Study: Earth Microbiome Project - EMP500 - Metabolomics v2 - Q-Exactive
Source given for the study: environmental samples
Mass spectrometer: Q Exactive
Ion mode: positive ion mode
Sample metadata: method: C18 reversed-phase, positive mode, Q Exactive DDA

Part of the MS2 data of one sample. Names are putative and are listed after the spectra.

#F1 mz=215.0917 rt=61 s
57.034 <20%> "C3H5O+", 67.055 <44%> "C5H7+", 71.049 <100%> "C4H7O+", 72.081 <14%>, 87.044 <18%> "C4H7O2+", 95.049 <46%> "C6H7O+", 99.044 <15%> "C5H7O2+", 113.060 <100%> "C6H9O2+", 116.070 <27%>, 141.054 <20%> "C7H9O3+ (loss of C3H6O2)", 151.076 <26%> "C9H11O2+ (loss of CH2O2 + H2O)", 155.034 <56%> "C7H7O4+ (loss of C3H8O)", 155.070 <61%> "C8H11O3+ (loss of C2H4O2)", 159.066 <18%> "C7H11O4+ (loss of C3H4O)", 169.050 <14%> "C8H9O4+ (loss of C2H6O)", 169.086 <17%> "C9H13O3+ (loss of CH2O2)", 171.033 <14%>, 179.071 <18%> "C10H11O3+ (loss of 2 H2O)", 189.044 <27%>, 197.044 <60%>, 197.081 <26%> "C10H13O4+ (loss of H2O)", 215.092 <66%> "precursor"
#F2 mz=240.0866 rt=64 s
55.055 <20%> "C4H7+", 59.050 <8%> "C3H7O+", 69.070 <5%> "C5H9+", 73.065 <7%> "C4H9O+", 83.049 <9%> "C5H7O+", 101.060 <26%> "C5H9O2+", 108.044 <41%> "C6H6NO+", 125.047 <3%>, 126.055 <61%> "C6H8NO2+", 140.071 <100%> "C7H10NO2+", 152.071 <20%> "C8H10NO2+ (loss of C3H4O3)", 194.081 <15%> "C10H12NO3+ (loss of CH2O2)", 222.076 <5%> "C11H12NO4+ (loss of H2O)", 222.111 <4%>, 240.087 <59%> "precursor"
#F3 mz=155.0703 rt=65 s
55.018 <12%> "C3H3O+", 67.055 <22%> "C5H7+ (loss of C3H4O3)", 71.049 <10%> "C4H7O+ (loss of C4H4O2)", 72.937 <7%>, 79.054 <10%> "C6H7+ (loss of C2H4O3)", 81.070 <54%> "C6H9+ (loss of C2H2O3)", 83.049 <34%> "C5H7O+ (loss of C3H4O2)", 85.065 <67%> "C5H9O+ (loss of C3H2O2)", 91.054 <16%> "C7H7+ (loss of CH2O2 + H2O)", 93.070 <10%> "C7H9+ (loss of CH2O3)", 95.049 <36%> "C6H7O+ (loss of C2H4O2)", 95.086 <20%>, 97.065 <15%> "C6H9O+ (loss of C2H2O2)", 109.065 <100%> "C7H9O+ (loss of CH2O2)", 109.101 <19%>, 111.044 <10%> "C6H7O2+ (loss of C2H4O)", 113.060 <7%> "C6H9O2+ (loss of C2H2O)", 113.964 <11%>, 119.049 <11%>, 137.060 <25%> "C8H9O2+ (loss of H2O)", 137.096 <43%>, 155.070 <47%> "precursor"
#F4 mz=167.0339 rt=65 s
55.055 <2%>, 67.055 <2%> "C5H7+ (loss of C3O4)", 79.054 <3%> "C6H7+ (loss of C2O4)", 83.049 <3%> "C5H7O+ (loss of C3O3)", 93.070 <6%>, 95.086 <2%>, 97.065 <2%>, 107.049 <4%>, 107.086 <7%>, 111.044 <2%> "C6H7O2+ (loss of C2O2)", 111.080 <2%>, 121.029 <9%> "C7H5O2+ (loss of CH2O2)", 121.065 <9%>, 121.101 <4%>, 125.060 <2%>, 125.096 <3%>, 139.039 <2%> "C7H7O3+ (loss of CO)", 139.075 <3%>, 149.023 <29%> "C8H5O3+ (loss of H2O)", 149.059 <3%>, 149.096 <4%>, 167.034 <100%> "precursor"
#F5 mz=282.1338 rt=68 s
55.055 <9%> "C4H7+", 59.050 <2%> "C3H7O+", 83.049 <4%> "C5H7O+", 101.060 <16%> "C5H9O2+", 136.076 <2%> "C8H10NO+", 152.070 <1%> "C8H10NO2+", 164.071 <21%> "C9H10NO2+", 182.081 <25%> "C9H12NO3+", 264.123 <14%> "C14H18NO4+ (loss of H2O)", 282.134 <100%> "precursor"
#F6 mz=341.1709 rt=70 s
60.045 <3%> "C2H6NO+", 81.034 <3%> "C5H5O+", 83.049 <3%> "C5H7O+", 88.039 <4%> "C3H6NO2+", 97.065 <4%> "C6H9O+", 102.055 <3%> "C4H8NO2+", 106.050 <11%> "C3H8NO3+", 112.039 <7%> "C5H6NO2+", 126.055 <6%> "C6H8NO2+", 137.060 <3%> "C8H9O2+", 140.035 <18%> "C6H6NO3+", 152.070 <7%> "C8H10NO2+", 160.099 <4%>, 161.108 <3%> "C10H13N2+", 189.102 <39%> "C11H13N2O+", 227.102 <3%> "C10H15N2O4+", 265.035 <3%>, 295.129 <8%> "C14H19N2O5+ (loss of C2H6O)", 305.154 <3%>, 323.128 <3%>, 323.161 <49%> "C16H23N2O5+ (loss of H2O)", 341.171 <100%> "precursor"
#F7 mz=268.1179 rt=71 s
55.055 <7%> "C4H7+", 69.070 <16%> "C5H9+", 83.049 <3%>, 87.044 <3%>, 101.060 <10%> "C5H9O2+", 136.076 <3%>, 150.055 <5%> "C8H8NO2+", 154.051 <4%> "C7H8NO3+", 156.065 <4%> "C7H10NO3+", 164.071 <16%> "C9H10NO2+", 164.107 <7%> "C10H14NO+", 168.066 <16%> "C8H10NO3+", 168.102 <13%> "C9H14NO2+", 182.081 <74%> "C9H12NO3+ (loss of C4H6O2)", 194.045 <4%> "C9H8NO4+ (loss of C4H10O)", 222.077 <5%> "C11H12NO4+ (loss of C2H6O)", 245.033 <4%>, 250.070 <3%>, 250.107 <25%> "C13H16NO4+ (loss of H2O)", 250.144 <19%>, 254.103 <6%> "C12H16NO5+ (loss of CH2)", 268.119 <100%> "precursor"
#F8 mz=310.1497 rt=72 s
55.055 <7%> "C4H7+", 69.034 <5%> "C4H5O+", 69.070 <7%> "C5H9+", 81.034 <11%> "C5H5O+", 83.049 <5%> "C5H7O+", 85.029 <4%>, 86.097 <100%> "C5H12N+", 99.044 <5%> "C5H7O2+", 101.060 <14%> "C5H9O2+", 115.039 <3%>, 124.039 <7%> "C6H6NO2+", 132.102 <16%> "C6H14NO2+", 133.049 <5%> "C5H9O4+", 164.071 <11%> "C9H10NO2+", 178.071 <30%> "C6H12NO5+", 178.086 <5%> "C10H12NO2+", 192.102 <8%> "C11H14NO2+", 210.077 <8%> "C10H12NO4+", 246.134 <8%> "C11H20NO5+ (loss of CH2O2 + H2O)", 264.122 <22%>, 264.145 <40%> "C11H22NO6+ (loss of CH2O2)", 292.117 <10%>
#F9 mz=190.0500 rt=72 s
162.055 <100%> "C9H8NO2+ (loss of CO)", 175.063 <4%>, 190.050 <81%> "precursor"
#F10 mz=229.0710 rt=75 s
56.965 <2%>, 69.034 <22%> "C4H5O+", 70.066 <5%>, 81.070 <3%> "C6H9+", 85.065 <4%> "C5H9O+", 86.097 <7%>, 95.049 <2%>, 109.065 <4%> "C7H9O+", 111.044 <5%> "C6H7O2+", 116.070 <10%>, 127.039 <8%> "C6H7O3+", 137.060 <4%> "C8H9O2+ (loss of C2H4O4)", 141.054 <13%> "C7H9O3+ (loss of C3H4O3)", 155.070 <3%> "C8H11O3+ (loss of C2H2O3)", 156.081 <2%>, 165.055 <3%> "C9H9O3+ (loss of CH2O2 + H2O)", 169.018 <3%>, 169.050 <71%> "C8H9O4+ (loss of C2H4O2)", 183.066 <16%> "C9H11O4+ (loss of CH2O2)", 183.091 <2%>, 211.060 <59%> "C10H11O5+ (loss of H2O)", 229.071 <100%> "precursor"
#F11 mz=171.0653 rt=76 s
56.965 <4%>, 67.055 <4%>, 69.070 <100%> "C5H9+", 79.054 <22%> "C6H7+ (loss of C2H4O4)", 81.070 <34%> "C6H9+ (loss of C2H2O4)", 83.049 <10%> "C5H7O+ (loss of C3H4O3)", 97.065 <57%> "C6H9O+ (loss of C2H2O3)", 107.049 <12%> "C7H7O+ (loss of CH2O2 + H2O)", 109.065 <21%> "C7H9O+ (loss of CH2O3)", 111.044 <30%> "C6H7O2+ (loss of C2H4O2)", 125.060 <90%> "C7H9O2+ (loss of CH2O2)", 135.044 <4%>, 153.055 <9%> "C8H9O3+ (loss of H2O)", 171.066 <29%> "precursor"
#F12 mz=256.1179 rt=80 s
55.055 <12%> "C4H7+", 59.050 <2%>, 83.049 <6%> "C5H7O+", 101.060 <17%> "C5H9O2+", 138.055 <3%> "C7H8NO2+", 156.065 <57%> "C7H10NO3+", 170.081 <2%>, 196.066 <3%>, 238.108 <5%> "C12H16NO4+ (loss of H2O)", 256.118 <100%> "precursor"
#F13 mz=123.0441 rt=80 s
55.018 <5%> "C3H3O+ (loss of C4H4O)", 55.055 <8%>, 57.034 <33%> "C3H5O+ (loss of C4H2O)", 65.039 <5%> "C5H5+ (loss of C2H2O2)", 67.055 <54%> "C5H7+ (loss of C2O2)", 79.054 <9%> "C6H7+ (loss of CO2)", 81.034 <100%> "C5H5O+ (loss of C2H2O)", 81.070 <27%>, 93.070 <8%>, 94.041 <21%> "C6H6O+•", 95.049 <37%> "C6H7O+ (loss of CO)", 95.086 <34%>, 105.033 <4%>, 105.070 <4%>, 123.044 <59%> "precursor"
#F14 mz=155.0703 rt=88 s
55.018 <38%> "C3H3O+", 55.055 <18%> "C4H7+", 67.055 <31%> "C5H7+ (loss of C3H4O3)", 71.049 <15%> "C4H7O+ (loss of C4H4O2)", 72.937 <10%>, 79.054 <10%> "C6H7+ (loss of C2H4O3)", 81.070 <54%> "C6H9+ (loss of C2H2O3)", 83.049 <53%> "C5H7O+ (loss of C3H4O2)", 85.065 <100%> "C5H9O+ (loss of C3H2O2)", 91.054 <15%> "C7H7+ (loss of CH2O2 + H2O)", 93.070 <14%> "C7H9+ (loss of CH2O3)", 95.049 <33%> "C6H7O+ (loss of C2H4O2)", 95.086 <27%>, 99.044 <9%> "C5H7O2+ (loss of C3H4O)", 109.065 <59%> "C7H9O+ (loss of CH2O2)", 109.101 <23%>, 111.044 <15%> "C6H7O2+ (loss of C2H4O)", 113.964 <17%>, 127.075 <19%> "C7H11O2+ (loss of CO)", 137.060 <16%> "C8H9O2+ (loss of H2O)", 137.096 <45%>, 155.070 <34%> "precursor"
#F15 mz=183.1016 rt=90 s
57.034 <11%> "C3H5O+", 67.055 <8%> "C5H7+", 71.049 <24%> "C4H7O+", 81.070 <6%> "C6H9+", 83.049 <5%> "C5H7O+", 85.029 <5%> "C4H5O2+ (loss of C6H10O)", 85.065 <7%> "C5H9O+ (loss of C5H6O2)", 93.070 <7%> "C7H9+ (loss of C3H6O3)", 95.049 <6%> "C6H7O+ (loss of C4H8O2)", 95.086 <11%> "C7H11+ (loss of C3H4O3)", 99.044 <18%> "C5H7O2+ (loss of C5H8O)", 109.065 <16%> "C7H9O+ (loss of C3H6O2)", 109.101 <9%> "C8H13+ (loss of C2H2O3)", 111.044 <10%> "C6H7O2+ (loss of C4H8O)", 119.086 <11%>, 123.080 <100%> "C8H11O+ (loss of C2H4O2)", 137.096 <48%> "C9H13O+ (loss of CH2O2)", 141.091 <11%>, 147.080 <7%> "C10H11O+ (loss of 2 H2O)", 155.107 <11%>, 165.091 <49%> "C10H13O2+ (loss of H2O)", 183.102 <34%> "precursor"
#F16 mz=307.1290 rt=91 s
70.066 <14%> "C4H8N+", 72.081 <5%> "C4H10N+", 81.034 <8%> "C5H5O+", 83.049 <7%> "C5H7O+", 112.039 <44%> "C5H6NO2+", 114.055 <4%> "C5H8NO2+", 116.071 <9%> "C5H10NO2+", 126.091 <4%>, 143.118 <7%> "C7H15N2O+", 144.081 <6%> "C10H10N+", 144.102 <6%> "C7H14NO2+", 147.044 <87%> "C9H7O2+", 150.091 <10%> "C9H12NO+", 156.081 <5%> "C11H10N+", 161.129 <8%>, 168.102 <13%> "C9H14NO2+", 188.071 <5%> "C11H10NO2+", 196.097 <100%> "C10H14NO3+", 218.118 <9%> "C13H16NO2+ (loss of C2H3NO3)", 230.081 <8%> "C13H12NO3+ (loss of C2H7NO2)", 290.102 <4%> "C15H16NO5+ (loss of NH3)", 307.129 <71%> "precursor"
#F17 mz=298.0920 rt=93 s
83.049 <19%> "C5H7O+", 101.060 <16%> "C5H9O2+", 124.003 <19%>, 138.018 <23%> "C6H4NO3+", 140.034 <24%> "C6H6NO3+", 156.029 <23%> "C6H6NO4+", 162.055 <100%> "C9H8NO2+", 172.061 <65%> "C7H10NO4+", 178.050 <29%> "C9H8NO3+", 180.065 <18%> "C9H10NO3+", 184.024 <52%> "C7H6NO5+", 188.034 <46%> "C10H6NO3+", 202.050 <35%> "C11H8NO3+ (loss of C2H8O4)", 204.067 <18%>, 216.051 <50%> "C8H10NO6+ (loss of C5H6O)", 224.055 <16%> "C10H10NO5+ (loss of C3H6O2)", 236.092 <22%> "C12H14NO4+ (loss of CH2O3)", 248.055 <16%> "C12H10NO5+ (loss of CH6O2)", 262.071 <66%> "C13H12NO5+ (loss of 2 H2O)", 280.082 <19%> "C13H14NO6+ (loss of H2O)", 280.119 <17%>, 298.094 <30%> "precursor"
#F18 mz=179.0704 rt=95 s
79.054 <18%> "C6H7+", 81.070 <13%> "C6H9+ (loss of C4H2O3)", 91.054 <24%> "C7H7+ (loss of C3H4O3)", 93.070 <14%> "C7H9+ (loss of C3H2O3)", 95.049 <25%> "C6H7O+ (loss of C4H4O2)", 105.070 <89%> "C8H9+ (loss of C2H2O3)", 107.049 <20%> "C7H7O+ (loss of C3H4O2)", 109.065 <15%> "C7H9O+ (loss of C3H2O2)", 119.086 <38%>, 123.044 <12%> "C7H7O2+ (loss of C3H4O)", 123.080 <18%> "C8H11O+ (loss of C2O2)", 133.065 <67%> "C9H9O+ (loss of CH2O2)", 133.101 <42%>, 135.080 <20%> "C9H11O+ (loss of CO2)", 137.060 <24%> "C8H9O2+ (loss of C2H2O)", 137.096 <15%>, 151.039 <14%>, 151.076 <100%> "C9H11O2+ (loss of CO)", 151.112 <57%>, 161.060 <17%> "C10H9O2+ (loss of H2O)", 161.096 <24%>, 179.070 <86%> "precursor"
#F19 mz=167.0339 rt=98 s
65.039 <7%> "C5H5+", 67.055 <6%> "C5H7+ (loss of C3O4)", 69.034 <12%> "C4H5O+ (loss of C4H2O3)", 79.054 <14%> "C6H7+ (loss of C2O4)", 83.049 <10%> "C5H7O+ (loss of C3O3)", 93.070 <24%>, 95.049 <5%> "C6H7O+ (loss of C2O3)", 97.065 <8%>, 107.049 <8%>, 107.086 <37%>, 109.065 <5%>, 111.044 <20%> "C6H7O2+ (loss of C2O2)", 121.028 <100%> "C7H5O2+ (loss of CH2O2)", 121.065 <17%>, 121.101 <19%>, 125.023 <26%> "C6H5O3+ (loss of C2H2O)", 125.060 <5%>, 139.075 <6%>, 149.023 <8%> "C8H5O3+ (loss of H2O)", 149.060 <6%>, 149.096 <19%>, 167.034 <36%> "precursor"
#F20 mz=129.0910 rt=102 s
55.018 <8%> "C3H3O+ (loss of C4H10O)", 55.055 <69%> "C4H7+ (loss of C3H6O2)", 56.965 <8%>, 57.034 <4%>, 69.034 <11%> "C4H5O+ (loss of C3H8O)", 69.070 <80%> "C5H9+ (loss of C2H4O2)", 83.049 <8%> "C5H7O+ (loss of C2H6O)", 83.086 <100%> "C6H11+ (loss of CH2O2)", 87.081 <24%> "C5H11O+ (loss of C2H2O)", 101.060 <3%>, 111.044 <5%>, 111.080 <12%> "C7H11O+ (loss of H2O)", 129.091 <10%> "precursor"
#F21 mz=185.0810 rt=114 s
79.054 <6%> "C6H7+", 81.034 <4%> "C5H5O+", 85.029 <19%> "C4H5O2+", 86.097 <4%>, 93.070 <11%> "C7H9+ (loss of C2H4O4)", 97.065 <5%> "C6H9O+ (loss of C3H4O3)", 101.060 <6%> "C5H9O2+ (loss of C4H4O2)", 107.049 <7%> "C7H7O+ (loss of C2H6O3)", 111.044 <15%> "C6H7O2+ (loss of C3H6O2)", 111.080 <9%> "C7H11O+ (loss of C2H2O3)", 121.065 <17%> "C8H9O+ (loss of CH2O2 + H2O)", 121.101 <4%>, 125.023 <12%> "C6H5O3+ (loss of C3H8O)", 125.060 <15%> "C7H9O2+ (loss of C2H4O2)", 125.096 <9%>, 127.039 <5%> "C6H7O3+ (loss of C3H6O)", 139.075 <14%> "C8H11O2+ (loss of CH2O2)", 139.112 <8%>, 149.060 <7%> "C9H9O2+ (loss of 2 H2O)", 167.070 <13%> "C9H11O3+ (loss of H2O)", 167.107 <5%>, 185.082 <100%> "precursor"
#F22 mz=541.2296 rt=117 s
70.065 <100%> "C4H8N+", 74.060 <6%> "C3H8NO+", 84.045 <9%> "C4H6NO+", 269.129 <11%> "C16H17N2O2+", 270.112 <4%> "C16H16NO3+", 298.108 <3%>, 315.133 <23%> "C17H19N2O4+", 353.149 <3%>, 381.144 <5%> "C21H21N2O5+", 399.155 <28%> "C21H23N2O6+", 426.166 <19%> "C22H24N3O6+", 444.177 <22%> "C22H26N3O7+ (loss of C5H7NO)", 472.171 <24%> "C23H26N3O8+ (loss of C4H7N)", 523.219 <9%> "C27H31N4O7+ (loss of H2O)", 541.229 <9%> "precursor"
#F23 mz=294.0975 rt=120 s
55.055 <4%> "C4H7+", 101.060 <7%> "C5H9O2+", 128.070 <4%> "C6H10NO2+", 128.107 <11%>, 194.081 <3%> "C10H12NO3+", 194.118 <3%> "C11H16NO2+ (loss of C3O4)", 276.087 <4%> "C14H14NO5+ (loss of H2O)", 276.123 <2%>, 279.074 <65%> "C13H13NO6+•", 294.097 <100%> "precursor"
#F24 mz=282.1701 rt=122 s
55.055 <6%> "C4H7+", 59.050 <1%>, 83.049 <2%> "C5H7O+", 100.076 <2%> "C5H10NO+", 101.060 <8%> "C5H9O2+", 116.071 <1%>, 122.060 <2%> "C7H8NO+", 150.055 <4%> "C8H8NO2+", 152.115 <1%>, 164.070 <2%> "C9H10NO2+", 164.107 <26%> "C10H14NO+", 168.066 <11%> "C8H10NO3+", 182.082 <2%> "C9H12NO3+", 182.118 <11%> "C10H16NO2+", 208.060 <2%>, 222.112 <1%>, 236.092 <2%>, 236.128 <2%> "C13H18NO3+ (loss of C2H6O)", 264.087 <4%>, 264.124 <4%>, 264.159 <13%> "C15H22NO3+ (loss of H2O)", 282.170 <100%> "precursor"
#F25 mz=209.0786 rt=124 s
57.034 <7%> "C3H5O+", 71.049 <9%> "C4H7O+", 79.054 <5%> "C6H7+", 81.070 <5%> "C6H9+", 91.054 <5%> "C7H7+", 93.070 <7%> "C7H9+", 95.049 <5%> "C6H7O+", 107.049 <4%> "C7H7O+", 107.086 <6%> "C8H11+", 109.065 <62%> "C7H9O+", 113.060 <4%> "C6H9O2+ (loss of C3H5NaO2)", 117.070 <4%> "C9H9+ (loss of H5NaO4)", 121.065 <4%> "C8H9O+ (loss of CH5NaO3)", 121.101 <5%>, 131.086 <7%>, 135.080 <9%> "C9H11O+ (loss of H3NaO3)", 145.101 <11%>, 149.096 <32%>, 163.112 <16%>, 173.096 <6%>, 191.106 <12%>, 209.078 <100%> "precursor"

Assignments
F1 (215.0917): Best formula C10H14O5 as [M+H]+; not identified further.
F2 (240.0866): Ion C11H14NO5+, likely [M+H]+ of C11H13NO5; structure open.
F3 (155.0703): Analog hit: 2-(hydroxymethyl)benzoic acid | O=C(O)c1ccccc1CO | [M+H]+ | delta +2.0157 | +H2. That gives C8H10O3 ([M+H]+). Most simply two more hydrogens (a reduced form), position undetermined. Treat the relationship as a lead only.
F4 (167.0339): Ion C8H7O4+, likely [M+H]+ of C8H6O4; structure open.
F5 (282.1338): Tentative composition C14H20NO5+. Estimated probability 0.66.
F6 (341.1709): Ion C16H25N2O6+, likely [M+H]+ of C16H24N2O6; structure open. Estimated probability 0.85.
Chance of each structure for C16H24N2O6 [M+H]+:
  0.14 Pirisudanol, Cc1ncc(COC(=O)CCC(=O)OCCN(C)C)c(CO)c1O
  0.86 other
F7 (268.1179): Ion C13H18NO5+, likely [M+H]+ of C13H17NO5; structure open.
F8 (310.1497): Composition C12H24NO8+; not identified further. Likely class: Carboxylic acids and derivatives. Estimated probability 1.00.
F9 (190.0500): Ion C10H8NO3+, likely [M+H]+ of C10H7NO3; structure open.
Chance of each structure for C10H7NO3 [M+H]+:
  0.45 Kynurenic acid, O=C(O)c1cc(=O)c2ccccc2[nH]1
  0.05 8-hydroxy-2-quinolinecarboxylic acid, O=C(O)c1ccc2cccc(O)c2n1
  0.50 other
F10 (229.0710): Formula C10H12O6 ([M+H]+), rings plus double bonds: 5. No structure assigned.
F11 (171.0653): Ion C8H11O4+, likely [M+H]+ of C8H10O4; structure open.
F12 (256.1179): Ion C12H18NO5+, likely [M+H]+ of C12H17NO5; structure open.
F13 (123.0441): Composition C7H7O2+; not identified further. Estimated probability 1.00.
F14 (155.0703): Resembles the [M+H]+ spectrum of 2-(hydroxymethyl)benzoic acid (O=C(O)c1ccccc1CO, m/z 153.0546); the precursor differs by +H2. Formula C8H10O3, [M+H]+. The formula is firmer than the structure.
F15 (183.1016): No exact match. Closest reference: 3-hydroxy-4-decenoic acid, CCCCCC=CC(O)CC(=O)O ([M+H-H2O]+ 169.1223), shifted by +13.9793 (+O -H2). That gives C10H15O3+. The scaffold is a hypothesis.
F16 (307.1290): Tentative composition C15H19N2O5+. Another ion of the same compound would help confirm this. Estimated probability 0.77.
F17 (298.0920): Ion C13H16NO7+, likely [M+H]+ of C13H15NO7; structure open.
F18 (179.0704): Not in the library, but it fragments like 2-(hydroxymethyl)benzoic acid (O=C(O)c1ccccc1CO) offset by +26.0157 = +C2H2. Ion C10H11O3+, neutral C10H10O3. The link is tentative.
F19 (167.0339): Composition C8H7O4+; not identified further. Estimated probability 1.00.
F20 (129.0910): Ion C7H13O2+, likely [M+H]+ of C7H12O2; structure open. Likely class: Lactones. Estimated probability 0.92.
Chance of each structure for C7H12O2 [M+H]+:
  0.04 CCC1CCCC(=O)O1
  0.04 4-butan-2-yloxetan-2-one, CCC(C)C1CC(=O)O1
  0.04 CC1CCC(=O)OC1C
  0.88 other
F21 (185.0810): Formula C9H12O4 ([M+H]+), rings plus double bonds: 4. No structure assigned.
F22 (541.2296): Ion C27H33N4O8+, likely [M+H]+ of C27H32N4O8; structure open. Likely class: Carboxylic acids and derivatives. Estimated probability 0.98.
Chance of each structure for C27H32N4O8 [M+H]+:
  0.12 CC(O)C1NC(=O)C(NC(=O)C2CCCN2)Cc2ccc(O)c(c2)Oc2ccc(cc2)CC(C(=O)O)NC1=O (in silico)
  0.88 other
F23 (294.0975): Formula C14H15NO6 ([M+H]+), rings plus double bonds: 8. No structure assigned.
F24 (282.1701): Composition C15H24NO4+; not identified further. Estimated probability 0.99.
F25 (209.0786): Composition C9H14NaO4+; not identified further. Another ion of the same compound would help confirm this. Estimated probability 0.98.
